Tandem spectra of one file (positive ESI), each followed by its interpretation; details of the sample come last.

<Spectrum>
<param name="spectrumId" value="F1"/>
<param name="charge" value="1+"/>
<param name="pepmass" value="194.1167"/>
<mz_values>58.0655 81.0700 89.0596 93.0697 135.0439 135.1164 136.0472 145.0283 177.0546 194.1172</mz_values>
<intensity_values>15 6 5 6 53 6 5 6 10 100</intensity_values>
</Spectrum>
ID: Composition C11H16NO2+; not identified further. It comes off at 233 s.
Possible structures for C11H16NO2 [M]+ (probability): (4-carboxyphenyl)methyl-trimethylazanium, C[N+](C)(C)Cc1ccc(C(=O)O)cc1: 15% | none of these: 85%
Fragment ions: 58.0655 = C3H8N+ | 81.0700 = C6H9+ | 93.0697 = C7H9+ | 135.0439 = C8H7O2+ | 135.1164 = C10H15+ | 194.1172 = precursor

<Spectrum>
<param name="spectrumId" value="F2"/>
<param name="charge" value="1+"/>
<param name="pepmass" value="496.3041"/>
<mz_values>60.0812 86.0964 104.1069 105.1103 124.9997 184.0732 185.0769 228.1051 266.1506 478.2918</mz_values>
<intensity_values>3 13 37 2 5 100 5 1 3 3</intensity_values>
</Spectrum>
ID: Lipid PC 15:0 (C23H46NO8P, [M+H]+); chains and positions are not fixed. It comes off at 184 s.
Fragment ions: 86.0964 = C5H12N+ | 104.1069 = C5H14NO+ | 124.9997 = C2H6O4P+ | 184.0732 = C5H15NO4P+

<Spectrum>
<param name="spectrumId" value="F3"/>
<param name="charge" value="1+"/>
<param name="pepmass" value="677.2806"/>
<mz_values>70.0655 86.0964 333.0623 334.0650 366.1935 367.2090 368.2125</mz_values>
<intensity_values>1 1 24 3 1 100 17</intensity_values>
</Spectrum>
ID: Unassigned. It comes off at 186 s.

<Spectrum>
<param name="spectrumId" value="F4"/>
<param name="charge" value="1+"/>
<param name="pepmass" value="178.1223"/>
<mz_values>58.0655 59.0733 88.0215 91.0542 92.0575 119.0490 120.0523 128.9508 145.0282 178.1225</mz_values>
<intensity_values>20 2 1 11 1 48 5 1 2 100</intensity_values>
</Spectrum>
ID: Composition C11H16NO+; not identified further. It comes off at 214 s.
Possible structures for C11H16NO [M]+ (probability): (3-formylphenyl)methyl-trimethylazanium, C[N+](C)(C)Cc1cccc(C=O)c1: 34% | (2-formylphenyl)methyl-trimethylazanium, C[N+](C)(C)Cc1ccccc1C=O: 27% | trimethyl(phenacyl)azanium, C[N+](C)(C)CC(=O)c1ccccc1: 16% | (4-formylphenyl)methyl-trimethylazanium, C[N+](C)(C)Cc1ccc(C=O)cc1: 4% | none of these: 19%
Fragment ions: 58.0655 = C3H8N+ | 91.0542 = C7H7+ | 119.0490 = C8H7O+ | 178.1225 = precursor

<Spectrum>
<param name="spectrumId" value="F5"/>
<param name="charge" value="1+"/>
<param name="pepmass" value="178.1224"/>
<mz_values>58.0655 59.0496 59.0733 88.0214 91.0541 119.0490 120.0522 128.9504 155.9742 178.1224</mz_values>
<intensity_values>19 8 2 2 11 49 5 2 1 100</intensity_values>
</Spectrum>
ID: Composition C11H16NO+; not identified further. Likely class: Benzene and substituted derivatives. It comes off at 171 s.
Possible structures for C11H16NO [M]+ (probability): (3-formylphenyl)methyl-trimethylazanium, C[N+](C)(C)Cc1cccc(C=O)c1: 34% | (2-formylphenyl)methyl-trimethylazanium, C[N+](C)(C)Cc1ccccc1C=O: 27% | trimethyl(phenacyl)azanium, C[N+](C)(C)CC(=O)c1ccccc1: 16% | (4-formylphenyl)methyl-trimethylazanium, C[N+](C)(C)Cc1ccc(C=O)cc1: 4% | none of these: 19%
Fragment ions: 58.0655 = C3H8N+ | 59.0496 = C3H7O+ | 91.0541 = C7H7+ | 119.0490 = C8H7O+ | 178.1224 = precursor

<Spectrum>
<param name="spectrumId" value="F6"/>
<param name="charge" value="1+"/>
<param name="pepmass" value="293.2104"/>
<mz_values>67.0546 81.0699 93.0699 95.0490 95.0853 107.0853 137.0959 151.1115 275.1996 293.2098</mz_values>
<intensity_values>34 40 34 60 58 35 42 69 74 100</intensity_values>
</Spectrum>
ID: Composition C18H29O3+; not identified further. Likely class: Fatty Acyls. It comes off at 195 s.
Fragment ions: 67.0546 = C5H7+ | 81.0699 = C6H9+ | 93.0699 = C7H9+ | 95.0490 = C6H7O+ | 95.0853 = C7H11+ | 107.0853 = C8H11+ | 137.0959 = C9H13O+ | 151.1115 = C10H15O+ | 275.1996 = C18H27O2+ | 293.2098 = precursor

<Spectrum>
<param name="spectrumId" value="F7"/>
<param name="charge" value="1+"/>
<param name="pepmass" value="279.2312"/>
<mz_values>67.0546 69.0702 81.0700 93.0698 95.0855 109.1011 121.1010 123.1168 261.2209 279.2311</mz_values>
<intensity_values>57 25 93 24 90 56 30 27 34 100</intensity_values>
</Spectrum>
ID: Composition C18H31O2+; not identified further. It comes off at 223 s.
Fragment ions: 67.0546 = C5H7+ | 69.0702 = C5H9+ | 81.0700 = C6H9+ | 93.0698 = C7H9+ | 95.0855 = C7H11+ | 109.1011 = C8H13+ | 123.1168 = C9H15+ | 261.2209 = C18H29O+ | 279.2311 = precursor

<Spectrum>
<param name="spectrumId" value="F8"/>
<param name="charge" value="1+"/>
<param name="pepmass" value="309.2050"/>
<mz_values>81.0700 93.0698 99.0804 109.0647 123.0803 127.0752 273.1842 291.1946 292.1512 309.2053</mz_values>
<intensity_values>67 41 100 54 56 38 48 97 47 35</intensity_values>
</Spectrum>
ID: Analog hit: FA 18:2;O3 | [M+H-2H2O]+ | delta +15.9949 | +O. That gives C18H29O4+. Treat the relationship as a lead only. It comes off at 154 s.
Fragment ions: 81.0700 = C6H9+ | 93.0698 = C7H9+ | 99.0804 = C6H11O+ | 109.0647 = C7H9O+ | 123.0803 = C8H11O+ | 273.1842 = C18H25O2+ | 291.1946 = C18H27O3+ | 309.2053 = precursor

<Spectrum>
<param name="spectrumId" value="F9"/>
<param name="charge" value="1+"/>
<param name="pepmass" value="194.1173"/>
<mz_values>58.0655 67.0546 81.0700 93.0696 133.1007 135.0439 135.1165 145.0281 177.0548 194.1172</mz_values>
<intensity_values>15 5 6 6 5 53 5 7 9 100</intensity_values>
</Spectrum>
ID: Composition C11H16NO2+; not identified further. It comes off at 217 s.
Possible structures for C11H16NO2 [M]+ (probability): (4-carboxyphenyl)methyl-trimethylazanium, C[N+](C)(C)Cc1ccc(C(=O)O)cc1: 15% | none of these: 85%
Fragment ions: 58.0655 = C3H8N+ | 67.0546 = C5H7+ | 81.0700 = C6H9+ | 93.0696 = C7H9+ | 133.1007 = C10H13+ | 135.0439 = C8H7O2+ | 135.1165 = C10H15+ | 194.1172 = precursor

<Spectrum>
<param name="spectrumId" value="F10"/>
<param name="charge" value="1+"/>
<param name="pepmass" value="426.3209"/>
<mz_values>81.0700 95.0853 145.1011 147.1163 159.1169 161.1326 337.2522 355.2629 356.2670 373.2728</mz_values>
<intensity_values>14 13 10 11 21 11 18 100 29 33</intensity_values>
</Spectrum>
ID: Tentative: cholic acid (C24H40O5, [M+NH4]+), CC(CCC(=O)O)C1CCC2C3C(O)CC4CC(O)CCC4(C)C3CC(O)C12C, or a close isomer. It comes off at 232 s.
Fragment ions: 81.0700 = C6H9+ | 95.0853 = C7H11+ | 145.1011 = C11H13+ | 147.1163 = C11H15+ | 159.1169 = C12H15+ | 161.1326 = C12H17+ | 337.2522 = C24H33O+ | 355.2629 = C24H35O2+ | 373.2728 = C24H37O3+

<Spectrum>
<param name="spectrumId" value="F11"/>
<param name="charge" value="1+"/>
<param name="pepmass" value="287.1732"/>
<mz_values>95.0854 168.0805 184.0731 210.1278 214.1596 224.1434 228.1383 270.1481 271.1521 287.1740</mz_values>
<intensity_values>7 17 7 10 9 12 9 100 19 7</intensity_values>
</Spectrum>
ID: C17H23N2O2+; most likely C17H22N2O2 as [M+H]+. No structure assigned. It comes off at 195 s.
Fragment ions: 95.0854 = C7H11+ | 168.0805 = C12H10N+ | 210.1278 = C15H16N+ | 214.1596 = C15H20N+ | 224.1434 = C16H18N+ | 228.1383 = C15H18NO+ | 270.1481 = C17H20NO2+ | 287.1740 = precursor

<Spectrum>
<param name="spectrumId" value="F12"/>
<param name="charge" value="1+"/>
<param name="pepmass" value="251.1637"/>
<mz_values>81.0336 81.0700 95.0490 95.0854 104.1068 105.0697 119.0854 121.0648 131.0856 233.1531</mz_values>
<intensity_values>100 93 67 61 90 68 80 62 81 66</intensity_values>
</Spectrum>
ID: Composition C15H23O3+; not identified further. It comes off at 174 s.
Possible structures for C15H22O3 [M+H]+ (probability): 11-(furan-2-yl)undec-9-enoic acid, O=C(O)CCCCCCCC=CCc1ccco1: 19% | none of these: 81%
Fragment ions: 81.0336 = C5H5O+ | 81.0700 = C6H9+ | 95.0490 = C6H7O+ | 95.0854 = C7H11+ | 105.0697 = C8H9+ | 119.0854 = C9H11+ | 121.0648 = C8H9O+ | 131.0856 = C10H11+ | 233.1531 = C15H21O2+

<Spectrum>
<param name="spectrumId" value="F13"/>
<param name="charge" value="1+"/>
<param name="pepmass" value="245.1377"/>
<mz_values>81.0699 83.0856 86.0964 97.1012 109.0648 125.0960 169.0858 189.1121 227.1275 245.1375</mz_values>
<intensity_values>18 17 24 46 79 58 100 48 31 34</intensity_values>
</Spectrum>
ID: Level 4: C12H20O5 | [M+H]+. It comes off at 157 s.
Fragment ions: 81.0699 = C6H9+ | 83.0856 = C6H11+ | 97.1012 = C7H13+ | 109.0648 = C7H9O+ | 125.0960 = C8H13O+ | 169.0858 = C9H13O3+ | 189.1121 = C9H17O4+ | 227.1275 = C12H19O4+ | 245.1375 = precursor

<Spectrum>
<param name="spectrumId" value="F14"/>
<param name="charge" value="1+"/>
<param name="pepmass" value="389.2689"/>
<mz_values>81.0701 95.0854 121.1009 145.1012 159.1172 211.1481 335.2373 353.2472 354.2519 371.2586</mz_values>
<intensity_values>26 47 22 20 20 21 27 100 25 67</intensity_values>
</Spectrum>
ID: Composition C24H37O4+; not identified further. It comes off at 212 s.
Fragment ions: 81.0701 = C6H9+ | 95.0854 = C7H11+ | 145.1012 = C11H13+ | 159.1172 = C12H15+ | 211.1481 = C16H19+ | 335.2373 = C24H31O+ | 353.2472 = C24H33O2+ | 371.2586 = C24H35O3+

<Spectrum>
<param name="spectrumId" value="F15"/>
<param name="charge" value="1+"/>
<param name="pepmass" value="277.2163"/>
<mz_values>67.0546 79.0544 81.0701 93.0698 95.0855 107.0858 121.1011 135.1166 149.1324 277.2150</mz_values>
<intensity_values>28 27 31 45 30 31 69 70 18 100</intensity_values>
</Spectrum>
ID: Composition C18H29O2+; not identified further. It comes off at 248 s.
Fragment ions: 67.0546 = C5H7+ | 79.0544 = C6H7+ | 81.0701 = C6H9+ | 93.0698 = C7H9+ | 95.0855 = C7H11+ | 107.0858 = C8H11+ | 135.1166 = C10H15+ | 149.1324 = C11H17+ | 277.2150 = precursor

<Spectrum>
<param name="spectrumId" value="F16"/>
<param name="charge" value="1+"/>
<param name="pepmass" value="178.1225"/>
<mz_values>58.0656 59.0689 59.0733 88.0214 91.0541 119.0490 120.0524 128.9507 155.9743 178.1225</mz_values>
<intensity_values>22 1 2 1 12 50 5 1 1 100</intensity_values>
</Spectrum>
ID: Composition C11H16NO+; not identified further. It comes off at 193 s.
Possible structures for C11H16NO [M]+ (probability): (3-formylphenyl)methyl-trimethylazanium, C[N+](C)(C)Cc1cccc(C=O)c1: 34% | (2-formylphenyl)methyl-trimethylazanium, C[N+](C)(C)Cc1ccccc1C=O: 27% | trimethyl(phenacyl)azanium, C[N+](C)(C)CC(=O)c1ccccc1: 16% | (4-formylphenyl)methyl-trimethylazanium, C[N+](C)(C)Cc1ccc(C=O)cc1: 4% | none of these: 19%
Fragment ions: 58.0656 = C3H8N+ | 91.0541 = C7H7+ | 119.0490 = C8H7O+ | 178.1225 = precursor

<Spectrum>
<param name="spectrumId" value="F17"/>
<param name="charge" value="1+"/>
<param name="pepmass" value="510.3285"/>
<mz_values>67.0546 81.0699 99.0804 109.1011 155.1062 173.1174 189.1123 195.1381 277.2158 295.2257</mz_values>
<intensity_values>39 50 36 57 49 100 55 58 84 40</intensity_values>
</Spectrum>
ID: Composition C24H48NO10+; not identified further. It comes off at 203 s.
Fragment ions: 67.0546 = C5H7+ | 81.0699 = C6H9+ | 99.0804 = C6H11O+ | 109.1011 = C8H13+ | 155.1062 = C9H15O2+ | 173.1174 = C9H17O3+ | 189.1123 = C9H17O4+ | 195.1381 = C12H19O2+ | 277.2158 = C18H29O2+

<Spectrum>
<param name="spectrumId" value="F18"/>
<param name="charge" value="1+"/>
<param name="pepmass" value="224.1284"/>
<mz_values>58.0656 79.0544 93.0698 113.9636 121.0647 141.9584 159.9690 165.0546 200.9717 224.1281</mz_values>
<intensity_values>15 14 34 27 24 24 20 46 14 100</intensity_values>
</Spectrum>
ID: Composition C12H18NO3+; not identified further. It comes off at 244 s.
Fragment ions: 58.0656 = C3H8N+ | 79.0544 = C6H7+ | 93.0698 = C7H9+ | 121.0647 = C8H9O+ | 165.0546 = C9H9O3+ | 224.1281 = precursor

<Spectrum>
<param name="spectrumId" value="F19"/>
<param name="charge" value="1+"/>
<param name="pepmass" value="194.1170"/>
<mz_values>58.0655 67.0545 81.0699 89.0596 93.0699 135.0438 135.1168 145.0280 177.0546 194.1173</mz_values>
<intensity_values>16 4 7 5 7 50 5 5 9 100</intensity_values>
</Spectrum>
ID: Composition C11H16NO2+; not identified further. It comes off at 243 s.
Possible structures for C11H16NO2 [M]+ (probability): (4-carboxyphenyl)methyl-trimethylazanium, C[N+](C)(C)Cc1ccc(C(=O)O)cc1: 15% | none of these: 85%
Fragment ions: 58.0655 = C3H8N+ | 67.0545 = C5H7+ | 81.0699 = C6H9+ | 93.0699 = C7H9+ | 135.0438 = C8H7O2+ | 135.1168 = C10H15+ | 194.1173 = precursor

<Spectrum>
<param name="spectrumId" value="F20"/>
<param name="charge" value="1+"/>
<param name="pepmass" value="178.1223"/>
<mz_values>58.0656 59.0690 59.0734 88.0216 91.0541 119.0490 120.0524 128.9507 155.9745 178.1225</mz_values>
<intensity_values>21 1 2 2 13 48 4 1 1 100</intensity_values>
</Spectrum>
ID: Composition C11H16NO+; not identified further. It comes off at 182 s.
Possible structures for C11H16NO [M]+ (probability): (3-formylphenyl)methyl-trimethylazanium, C[N+](C)(C)Cc1cccc(C=O)c1: 34% | (2-formylphenyl)methyl-trimethylazanium, C[N+](C)(C)Cc1ccccc1C=O: 27% | trimethyl(phenacyl)azanium, C[N+](C)(C)CC(=O)c1ccccc1: 16% | (4-formylphenyl)methyl-trimethylazanium, C[N+](C)(C)Cc1ccc(C=O)cc1: 4% | none of these: 19%
Fragment ions: 58.0656 = C3H8N+ | 91.0541 = C7H7+ | 119.0490 = C8H7O+ | 178.1225 = precursor

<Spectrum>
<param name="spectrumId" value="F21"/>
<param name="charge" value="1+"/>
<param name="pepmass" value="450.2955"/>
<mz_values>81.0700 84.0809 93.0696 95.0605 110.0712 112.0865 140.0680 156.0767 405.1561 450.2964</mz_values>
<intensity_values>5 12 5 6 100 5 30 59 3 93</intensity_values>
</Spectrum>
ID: C24H40N3O5+; most likely C24H39N3O5 as [M+H]+. No structure assigned. It comes off at 190 s.
Fragment ions: 81.0700 = C6H9+ | 84.0809 = C5H10N+ | 93.0696 = C7H9+ | 95.0605 = C5H7N2+ | 110.0712 = C5H8N3+ | 112.0865 = C5H10N3+ | 156.0767 = C6H10N3O2+ | 450.2964 = precursor

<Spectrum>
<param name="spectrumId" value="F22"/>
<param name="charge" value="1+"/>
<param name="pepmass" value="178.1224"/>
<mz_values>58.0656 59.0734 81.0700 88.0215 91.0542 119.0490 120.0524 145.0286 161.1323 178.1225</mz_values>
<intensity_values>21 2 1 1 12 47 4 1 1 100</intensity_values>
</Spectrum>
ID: Composition C11H16NO+; not identified further. It comes off at 225 s.
Possible structures for C11H16NO [M]+ (probability): (3-formylphenyl)methyl-trimethylazanium, C[N+](C)(C)Cc1cccc(C=O)c1: 34% | (2-formylphenyl)methyl-trimethylazanium, C[N+](C)(C)Cc1ccccc1C=O: 27% | trimethyl(phenacyl)azanium, C[N+](C)(C)CC(=O)c1ccccc1: 16% | (4-formylphenyl)methyl-trimethylazanium, C[N+](C)(C)Cc1ccc(C=O)cc1: 4% | none of these: 19%
Fragment ions: 58.0656 = C3H8N+ | 91.0542 = C7H7+ | 119.0490 = C8H7O+ | 178.1225 = precursor

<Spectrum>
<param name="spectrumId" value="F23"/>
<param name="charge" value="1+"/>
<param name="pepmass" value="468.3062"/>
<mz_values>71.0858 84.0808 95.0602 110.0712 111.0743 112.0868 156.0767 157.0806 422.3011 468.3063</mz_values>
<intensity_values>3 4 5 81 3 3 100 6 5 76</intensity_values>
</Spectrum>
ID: C24H42N3O6+; most likely C24H41N3O6 as [M+H]+. No structure assigned. It comes off at 183 s.
Fragment ions: 95.0602 = C5H7N2+ | 110.0712 = C5H8N3+ | 156.0767 = C6H10N3O2+ | 422.3011 = C23H40N3O4+ | 468.3063 = precursor

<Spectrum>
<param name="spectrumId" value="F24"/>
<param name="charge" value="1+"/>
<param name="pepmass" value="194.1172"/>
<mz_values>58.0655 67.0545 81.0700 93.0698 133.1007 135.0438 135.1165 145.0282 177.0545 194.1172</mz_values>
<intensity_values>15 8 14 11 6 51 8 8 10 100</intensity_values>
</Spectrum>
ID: Composition C11H16NO2+; not identified further. It comes off at 180 s.
Possible structures for C11H16NO2 [M]+ (probability): (4-carboxyphenyl)methyl-trimethylazanium, C[N+](C)(C)Cc1ccc(C(=O)O)cc1: 30% | none of these: 70%
Fragment ions: 58.0655 = C3H8N+ | 67.0545 = C5H7+ | 81.0700 = C6H9+ | 93.0698 = C7H9+ | 133.1007 = C10H13+ | 135.0438 = C8H7O2+ | 135.1165 = C10H15+ | 194.1172 = precursor

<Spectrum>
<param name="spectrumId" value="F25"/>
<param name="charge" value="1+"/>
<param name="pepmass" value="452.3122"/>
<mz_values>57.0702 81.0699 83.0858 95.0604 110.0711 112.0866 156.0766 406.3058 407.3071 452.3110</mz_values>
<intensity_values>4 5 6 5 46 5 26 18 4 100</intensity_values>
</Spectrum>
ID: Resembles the [M+H-H2O]+ spectrum of His-CA (CC(CCC(=O)NC(Cc1c[nH]cn1)C(=O)O)C1CCC2C3C(O)CC4CC(O)CCC4(C)C3CC(O)C12C, m/z 528.3432); the precursor differs by -C6H4. Ion formula C24H42N3O5+. The formula is firmer than the structure. It comes off at 215 s.
Fragment ions: 57.0702 = C4H9+ | 81.0699 = C6H9+ | 83.0858 = C6H11+ | 95.0604 = C5H7N2+ | 110.0711 = C5H8N3+ | 112.0866 = C5H10N3+ | 156.0766 = C6H10N3O2+ | 452.3110 = precursor

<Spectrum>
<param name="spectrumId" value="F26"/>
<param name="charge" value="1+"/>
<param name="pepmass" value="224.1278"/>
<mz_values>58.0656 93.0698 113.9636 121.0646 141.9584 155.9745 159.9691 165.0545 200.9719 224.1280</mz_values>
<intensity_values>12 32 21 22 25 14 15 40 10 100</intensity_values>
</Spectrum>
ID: Composition C12H18NO3+; not identified further. It comes off at 215 s.
Fragment ions: 58.0656 = C3H8N+ | 93.0698 = C7H9+ | 121.0646 = C8H9O+ | 165.0545 = C9H9O3+ | 224.1280 = precursor

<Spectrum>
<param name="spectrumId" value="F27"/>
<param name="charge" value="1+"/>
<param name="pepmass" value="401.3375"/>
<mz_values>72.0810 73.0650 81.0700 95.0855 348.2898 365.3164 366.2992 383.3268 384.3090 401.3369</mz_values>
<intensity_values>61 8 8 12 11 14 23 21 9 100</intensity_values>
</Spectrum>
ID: C22H45N2O4+; most likely C22H44N2O4 as [M+H]+. No structure assigned. It comes off at 215 s.
Fragment ions: 72.0810 = C4H10N+ | 73.0650 = C4H9O+ | 81.0700 = C6H9+ | 95.0855 = C7H11+ | 348.2898 = C22H38NO2+ | 365.3164 = C22H41N2O2+ | 366.2992 = C22H40NO3+ | 383.3268 = C22H43N2O3+ | 384.3090 = C22H42NO4+ | 401.3369 = precursor

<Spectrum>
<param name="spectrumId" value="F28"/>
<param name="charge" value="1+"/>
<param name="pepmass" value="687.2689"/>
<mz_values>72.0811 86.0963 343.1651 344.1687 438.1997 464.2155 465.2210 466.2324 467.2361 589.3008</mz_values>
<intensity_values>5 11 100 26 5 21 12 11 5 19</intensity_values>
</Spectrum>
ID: Not annotated. It comes off at 161 s.

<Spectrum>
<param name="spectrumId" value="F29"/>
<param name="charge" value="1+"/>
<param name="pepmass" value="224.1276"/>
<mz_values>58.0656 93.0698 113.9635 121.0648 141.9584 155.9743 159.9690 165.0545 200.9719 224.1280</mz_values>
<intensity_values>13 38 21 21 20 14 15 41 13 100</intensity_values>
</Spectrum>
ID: Composition C12H18NO3+; not identified further. It comes off at 199 s.
Fragment ions: 58.0656 = C3H8N+ | 93.0698 = C7H9+ | 121.0648 = C8H9O+ | 165.0545 = C9H9O3+ | 224.1280 = precursor

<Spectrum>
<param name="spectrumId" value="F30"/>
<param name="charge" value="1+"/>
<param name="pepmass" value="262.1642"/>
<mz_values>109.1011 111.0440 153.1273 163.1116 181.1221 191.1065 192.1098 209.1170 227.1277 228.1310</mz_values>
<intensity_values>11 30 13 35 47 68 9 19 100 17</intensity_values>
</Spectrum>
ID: C12H24NO5+; most likely C12H20O5 as [M+NH4]+. No structure assigned. It comes off at 179 s.
Possible structures for C12H20O5 [M+NH4]+ (probability): 4-Oxododecanedioic acid, O=C(O)CCCCCCCC(=O)CCC(=O)O: 30% | 6-Oxododecanedioic acid, O=C(O)CCCCCC(=O)CCCCC(=O)O: 4% | none of these: 66%
Fragment ions: 109.1011 = C8H13+ | 111.0440 = C6H7O2+ | 153.1273 = C10H17O+ | 163.1116 = C11H15O+ | 181.1221 = C11H17O2+ | 191.1065 = C12H15O2+ | 209.1170 = C12H17O3+ | 227.1277 = C12H19O4+

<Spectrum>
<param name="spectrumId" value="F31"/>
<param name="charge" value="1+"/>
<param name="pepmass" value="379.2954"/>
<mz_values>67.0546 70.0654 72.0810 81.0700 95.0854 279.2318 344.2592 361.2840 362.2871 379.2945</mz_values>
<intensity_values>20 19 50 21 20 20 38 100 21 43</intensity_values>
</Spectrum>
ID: Best ion formula, uncertain: C22H39N2O3+. It comes off at 241 s.
Fragment ions: 67.0546 = C5H7+ | 70.0654 = C4H8N+ | 72.0810 = C4H10N+ | 81.0700 = C6H9+ | 95.0854 = C7H11+ | 279.2318 = C18H31O2+ | 344.2592 = C22H34NO2+ | 361.2840 = C22H37N2O2+ | 379.2945 = precursor

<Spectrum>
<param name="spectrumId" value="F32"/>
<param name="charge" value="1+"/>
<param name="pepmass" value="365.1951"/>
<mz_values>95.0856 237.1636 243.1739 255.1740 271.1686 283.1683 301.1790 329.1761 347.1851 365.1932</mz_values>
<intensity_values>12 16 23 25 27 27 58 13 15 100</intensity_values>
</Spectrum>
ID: Level 4: C20H28O6 | [M+H]+. It comes off at 161 s.
Fragment ions: 95.0856 = C7H11+ | 237.1636 = C18H21+ | 243.1739 = C17H23O+ | 255.1740 = C18H23O+ | 271.1686 = C18H23O2+ | 283.1683 = C19H23O2+ | 301.1790 = C19H25O3+ | 329.1761 = C20H25O4+ | 347.1851 = C20H27O5+ | 365.1932 = precursor

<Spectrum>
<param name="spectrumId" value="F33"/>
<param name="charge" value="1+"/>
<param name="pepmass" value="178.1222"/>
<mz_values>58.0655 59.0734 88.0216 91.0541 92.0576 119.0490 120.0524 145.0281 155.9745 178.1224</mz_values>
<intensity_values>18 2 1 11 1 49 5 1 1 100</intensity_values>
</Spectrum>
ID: Composition C11H16NO+; not identified further. It comes off at 236 s.
Possible structures for C11H16NO [M]+ (probability): (3-formylphenyl)methyl-trimethylazanium, C[N+](C)(C)Cc1cccc(C=O)c1: 34% | (2-formylphenyl)methyl-trimethylazanium, C[N+](C)(C)Cc1ccccc1C=O: 27% | trimethyl(phenacyl)azanium, C[N+](C)(C)CC(=O)c1ccccc1: 16% | (4-formylphenyl)methyl-trimethylazanium, C[N+](C)(C)Cc1ccc(C=O)cc1: 4% | none of these: 19%
Fragment ions: 58.0655 = C3H8N+ | 91.0541 = C7H7+ | 119.0490 = C8H7O+ | 178.1224 = precursor

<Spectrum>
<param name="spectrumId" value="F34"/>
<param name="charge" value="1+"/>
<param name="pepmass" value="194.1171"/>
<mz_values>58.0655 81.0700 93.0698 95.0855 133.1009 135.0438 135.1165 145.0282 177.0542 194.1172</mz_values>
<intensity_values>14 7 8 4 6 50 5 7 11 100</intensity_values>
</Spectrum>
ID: Composition C11H16NO2+; not identified further. It comes off at 193 s.
Possible structures for C11H16NO2 [M]+ (probability): (4-carboxyphenyl)methyl-trimethylazanium, C[N+](C)(C)Cc1ccc(C(=O)O)cc1: 15% | none of these: 85%
Fragment ions: 58.0655 = C3H8N+ | 81.0700 = C6H9+ | 93.0698 = C7H9+ | 95.0855 = C7H11+ | 133.1009 = C10H13+ | 135.0438 = C8H7O2+ | 135.1165 = C10H15+ | 194.1172 = precursor

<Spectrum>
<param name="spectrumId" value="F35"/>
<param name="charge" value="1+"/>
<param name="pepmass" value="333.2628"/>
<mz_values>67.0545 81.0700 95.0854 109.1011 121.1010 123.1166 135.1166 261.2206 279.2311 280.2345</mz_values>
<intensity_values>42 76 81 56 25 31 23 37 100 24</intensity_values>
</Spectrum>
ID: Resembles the [M+H]+ spectrum of 13,14-dihydro Prostaglandin F1-alpha (CCCCCC(O)CCC1C(O)CC(O)C1CCCCCCC(=O)O, m/z 359.2792); the precursor differs by -C2H2. Ion C18H37O5+, neutral C18H36O5. Likely change: C2H2 fewer. The formula is firmer than the structure. It comes off at 225 s.
Fragment ions: 67.0545 = C5H7+ | 81.0700 = C6H9+ | 95.0854 = C7H11+ | 109.1011 = C8H13+ | 123.1166 = C9H15+ | 135.1166 = C10H15+ | 261.2206 = C18H29O+ | 279.2311 = C18H31O2+

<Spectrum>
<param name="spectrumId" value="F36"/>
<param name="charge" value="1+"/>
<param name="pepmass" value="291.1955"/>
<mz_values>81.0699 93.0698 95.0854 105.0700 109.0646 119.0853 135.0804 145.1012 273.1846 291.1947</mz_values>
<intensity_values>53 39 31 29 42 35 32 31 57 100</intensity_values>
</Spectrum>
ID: Composition C18H27O3+; not identified further. It comes off at 185 s.
Fragment ions: 81.0699 = C6H9+ | 93.0698 = C7H9+ | 95.0854 = C7H11+ | 105.0700 = C8H9+ | 109.0646 = C7H9O+ | 119.0853 = C9H11+ | 135.0804 = C9H11O+ | 145.1012 = C11H13+ | 273.1846 = C18H25O2+ | 291.1947 = precursor

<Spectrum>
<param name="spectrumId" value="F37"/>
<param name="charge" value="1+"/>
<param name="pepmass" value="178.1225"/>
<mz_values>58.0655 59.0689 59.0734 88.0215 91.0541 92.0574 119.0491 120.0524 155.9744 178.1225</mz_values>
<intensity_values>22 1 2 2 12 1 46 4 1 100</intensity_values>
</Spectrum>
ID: Composition C11H16NO+; not identified further. It comes off at 247 s.
Possible structures for C11H16NO [M]+ (probability): (3-formylphenyl)methyl-trimethylazanium, C[N+](C)(C)Cc1cccc(C=O)c1: 34% | (2-formylphenyl)methyl-trimethylazanium, C[N+](C)(C)Cc1ccccc1C=O: 27% | trimethyl(phenacyl)azanium, C[N+](C)(C)CC(=O)c1ccccc1: 16% | (4-formylphenyl)methyl-trimethylazanium, C[N+](C)(C)Cc1ccc(C=O)cc1: 4% | none of these: 19%
Fragment ions: 58.0655 = C3H8N+ | 91.0541 = C7H7+ | 119.0491 = C8H7O+ | 178.1225 = precursor

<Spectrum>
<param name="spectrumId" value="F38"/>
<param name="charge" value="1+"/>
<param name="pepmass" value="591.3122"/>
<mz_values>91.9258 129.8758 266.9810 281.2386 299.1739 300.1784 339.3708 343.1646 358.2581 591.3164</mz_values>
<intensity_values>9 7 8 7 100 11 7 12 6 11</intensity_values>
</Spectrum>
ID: No confident match or formula. It comes off at 206 s.

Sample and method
Source: Mus musculus
Acquired on: Q Exactive
Preparation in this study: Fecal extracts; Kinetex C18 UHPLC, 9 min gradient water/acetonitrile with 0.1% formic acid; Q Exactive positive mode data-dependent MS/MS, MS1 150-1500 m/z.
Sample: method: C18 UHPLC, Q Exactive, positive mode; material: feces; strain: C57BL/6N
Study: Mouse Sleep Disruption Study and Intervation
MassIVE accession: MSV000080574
